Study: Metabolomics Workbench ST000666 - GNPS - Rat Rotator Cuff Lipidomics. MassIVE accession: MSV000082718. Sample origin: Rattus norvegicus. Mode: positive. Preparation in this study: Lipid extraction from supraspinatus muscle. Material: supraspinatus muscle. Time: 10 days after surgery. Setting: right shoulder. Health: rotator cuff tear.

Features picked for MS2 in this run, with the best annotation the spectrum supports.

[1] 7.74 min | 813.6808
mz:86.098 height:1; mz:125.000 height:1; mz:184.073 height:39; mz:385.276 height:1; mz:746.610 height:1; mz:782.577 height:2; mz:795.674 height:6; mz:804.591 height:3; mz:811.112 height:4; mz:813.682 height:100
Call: [M+H]+ of SM 42:2;O2, C47H93N2O6P (rule-based lipid annotation).

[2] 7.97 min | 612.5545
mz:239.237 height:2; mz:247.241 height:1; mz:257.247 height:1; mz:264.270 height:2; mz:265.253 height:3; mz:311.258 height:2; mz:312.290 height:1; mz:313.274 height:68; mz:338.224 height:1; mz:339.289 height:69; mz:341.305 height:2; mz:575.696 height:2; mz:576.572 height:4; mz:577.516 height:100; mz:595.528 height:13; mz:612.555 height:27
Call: Fragment formulas: 595.528 C37H71O5+, 577.516 C37H69O4+, 339.289 C21H39O3+, 313.274 C19H37O3+. DG 16:0_18:1, C37H70O5, [M+NH4]+; diacylglycerol by its class-specific fragments.

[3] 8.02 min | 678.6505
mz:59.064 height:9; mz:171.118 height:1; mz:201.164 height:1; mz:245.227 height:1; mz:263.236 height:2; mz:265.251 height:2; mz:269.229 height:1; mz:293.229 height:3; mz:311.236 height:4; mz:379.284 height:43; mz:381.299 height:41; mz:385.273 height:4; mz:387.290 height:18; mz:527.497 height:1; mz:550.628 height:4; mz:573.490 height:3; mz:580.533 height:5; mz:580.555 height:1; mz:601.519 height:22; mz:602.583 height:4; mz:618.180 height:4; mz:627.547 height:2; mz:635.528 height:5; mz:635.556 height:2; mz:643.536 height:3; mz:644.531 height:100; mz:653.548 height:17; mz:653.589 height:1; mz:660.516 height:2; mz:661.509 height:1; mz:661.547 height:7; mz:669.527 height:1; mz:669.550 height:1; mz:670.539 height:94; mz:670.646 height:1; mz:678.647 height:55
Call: Unknown.

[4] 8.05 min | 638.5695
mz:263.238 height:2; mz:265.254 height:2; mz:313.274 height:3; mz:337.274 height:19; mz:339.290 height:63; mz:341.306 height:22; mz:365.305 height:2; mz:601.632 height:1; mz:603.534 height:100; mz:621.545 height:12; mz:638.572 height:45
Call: Fragments: 603.534 C39H71O4+, 341.306 C21H41O3+, 339.290 C21H39O3+, 337.274 C21H37O3+. Lipid: DG 36:2 (C39H72O5, [M+NH4]+).

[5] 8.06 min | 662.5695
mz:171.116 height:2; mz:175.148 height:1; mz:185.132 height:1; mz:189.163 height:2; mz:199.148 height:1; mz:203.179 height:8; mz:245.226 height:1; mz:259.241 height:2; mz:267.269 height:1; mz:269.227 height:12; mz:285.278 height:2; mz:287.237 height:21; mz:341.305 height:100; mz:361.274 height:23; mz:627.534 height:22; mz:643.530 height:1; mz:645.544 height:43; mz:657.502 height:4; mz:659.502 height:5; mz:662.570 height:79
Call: Head-group and chain ions give diacylglycerol: DG 18:0_20:4, C41H72O5, [M+NH4]+.

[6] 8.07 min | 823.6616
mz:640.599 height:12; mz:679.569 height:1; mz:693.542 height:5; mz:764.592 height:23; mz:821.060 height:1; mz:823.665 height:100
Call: Lipid SM 41:1;O2 (C46H93N2O6P, [M+Na]+); chains and positions are not fixed. Confidence 0.92.

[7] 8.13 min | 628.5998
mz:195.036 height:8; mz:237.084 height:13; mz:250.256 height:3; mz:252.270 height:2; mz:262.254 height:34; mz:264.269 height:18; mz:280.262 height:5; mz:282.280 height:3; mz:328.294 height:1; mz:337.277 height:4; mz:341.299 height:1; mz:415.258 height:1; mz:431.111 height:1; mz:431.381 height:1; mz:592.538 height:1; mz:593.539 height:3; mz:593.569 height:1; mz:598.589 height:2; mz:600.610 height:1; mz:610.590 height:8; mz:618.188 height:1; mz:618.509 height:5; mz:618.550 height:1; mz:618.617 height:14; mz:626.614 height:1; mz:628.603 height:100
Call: Peaks explained: 610.590 C42H76NO+, 280.262 C18H34NO+, 264.269 C18H34N+, 262.254 C18H32N+. Ion formula C42H78NO2+; adduct and structure open. Confidence 0.91.

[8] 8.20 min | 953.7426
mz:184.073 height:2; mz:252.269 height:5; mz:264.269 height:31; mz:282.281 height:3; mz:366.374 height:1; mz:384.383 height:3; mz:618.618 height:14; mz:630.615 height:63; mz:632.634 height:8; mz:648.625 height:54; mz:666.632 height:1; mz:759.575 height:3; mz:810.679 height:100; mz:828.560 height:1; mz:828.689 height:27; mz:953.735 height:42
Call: Not annotated.

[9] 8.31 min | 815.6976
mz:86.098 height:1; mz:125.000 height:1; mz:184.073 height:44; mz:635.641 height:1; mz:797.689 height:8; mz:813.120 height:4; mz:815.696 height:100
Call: Main product ions: 797.689 C47H94N2O5P+, 184.073 C5H15NO4P+. Level 3: SM 42:1;O2 | C47H95N2O6P | [M+H]+.

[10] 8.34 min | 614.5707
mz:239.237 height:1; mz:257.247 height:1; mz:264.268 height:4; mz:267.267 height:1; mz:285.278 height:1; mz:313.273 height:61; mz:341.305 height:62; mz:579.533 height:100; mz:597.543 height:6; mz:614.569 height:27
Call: Head-group and chain ions give diacylglycerol: DG 16:0_18:0, C37H72O5, [M+NH4]+.

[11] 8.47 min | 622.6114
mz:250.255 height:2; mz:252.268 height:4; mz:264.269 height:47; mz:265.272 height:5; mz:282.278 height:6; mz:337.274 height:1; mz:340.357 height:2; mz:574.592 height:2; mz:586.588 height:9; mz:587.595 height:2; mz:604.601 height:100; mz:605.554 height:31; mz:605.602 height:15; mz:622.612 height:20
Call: Level 3: Cer 18:1;O2/22:0 | C40H79NO3 | [M+H]+.

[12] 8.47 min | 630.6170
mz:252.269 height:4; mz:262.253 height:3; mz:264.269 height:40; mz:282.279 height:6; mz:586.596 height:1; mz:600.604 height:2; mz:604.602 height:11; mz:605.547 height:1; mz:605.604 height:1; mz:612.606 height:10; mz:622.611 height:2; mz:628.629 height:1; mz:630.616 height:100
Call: Assigned ions: 612.606 C42H78NO+, 604.602 C40H78NO2+, 264.269 C18H34N+. Ion formula C42H80NO2+; adduct and structure open. Likely class: Sphingolipids. Confidence 1.00.

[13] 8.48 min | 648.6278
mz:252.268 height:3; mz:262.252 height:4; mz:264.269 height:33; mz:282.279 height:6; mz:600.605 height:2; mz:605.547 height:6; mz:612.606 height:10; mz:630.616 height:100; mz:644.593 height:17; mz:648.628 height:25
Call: Head-group and chain ions give ceramide: Cer 18:1;O2/24:1, C42H81NO3, [M+H]+.

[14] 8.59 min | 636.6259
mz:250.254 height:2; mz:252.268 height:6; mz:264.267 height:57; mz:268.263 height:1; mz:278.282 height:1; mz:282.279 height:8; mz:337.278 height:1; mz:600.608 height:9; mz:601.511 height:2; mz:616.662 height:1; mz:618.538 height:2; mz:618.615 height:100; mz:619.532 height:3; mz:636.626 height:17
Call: Fragments: 600.608 C41H78NO+, 282.279 C18H36NO+, 264.267 C18H34N+, 252.268 C17H34N+. Head-group and chain ions give ceramide: Cer 18:1;O2/23:0, C41H81NO3, [M+H]+.

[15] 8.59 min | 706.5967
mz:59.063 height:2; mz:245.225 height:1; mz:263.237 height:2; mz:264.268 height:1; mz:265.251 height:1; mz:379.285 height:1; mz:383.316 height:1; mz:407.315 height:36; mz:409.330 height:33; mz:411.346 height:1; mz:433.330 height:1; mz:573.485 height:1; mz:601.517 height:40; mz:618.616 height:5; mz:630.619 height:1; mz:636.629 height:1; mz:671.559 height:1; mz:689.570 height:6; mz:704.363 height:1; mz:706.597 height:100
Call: Main product ions: 601.517 C39H69O4+, 407.315 C25H43O4+. Likely formula C43H76O6 ([M+NH4]+, ion C43H80NO6+). Likely class: Glycerolipids. Confidence 0.99.

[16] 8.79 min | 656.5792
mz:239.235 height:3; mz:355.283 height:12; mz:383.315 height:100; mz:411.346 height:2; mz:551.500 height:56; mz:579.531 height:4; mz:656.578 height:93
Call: Likely formula C39H74O6 ([M+NH4]+, ion C39H78NO6+). Likely class: Glycerolipids. Confidence 0.99.

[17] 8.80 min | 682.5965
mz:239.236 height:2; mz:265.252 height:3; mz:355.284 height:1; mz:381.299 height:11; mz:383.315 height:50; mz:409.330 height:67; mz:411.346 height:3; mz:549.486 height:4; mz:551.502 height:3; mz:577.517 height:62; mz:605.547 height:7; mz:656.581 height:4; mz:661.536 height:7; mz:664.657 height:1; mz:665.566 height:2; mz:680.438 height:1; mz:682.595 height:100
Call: triacylglycerol; TG 38:1; C41H76O6; [M+NH4]+.

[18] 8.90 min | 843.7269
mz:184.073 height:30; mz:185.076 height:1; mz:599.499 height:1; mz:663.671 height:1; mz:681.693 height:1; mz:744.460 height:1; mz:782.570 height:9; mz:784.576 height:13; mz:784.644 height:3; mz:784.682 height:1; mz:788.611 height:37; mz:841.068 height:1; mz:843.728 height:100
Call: Level 3: SM 44:1;O2 | C49H99N2O6P | [M+H]+.
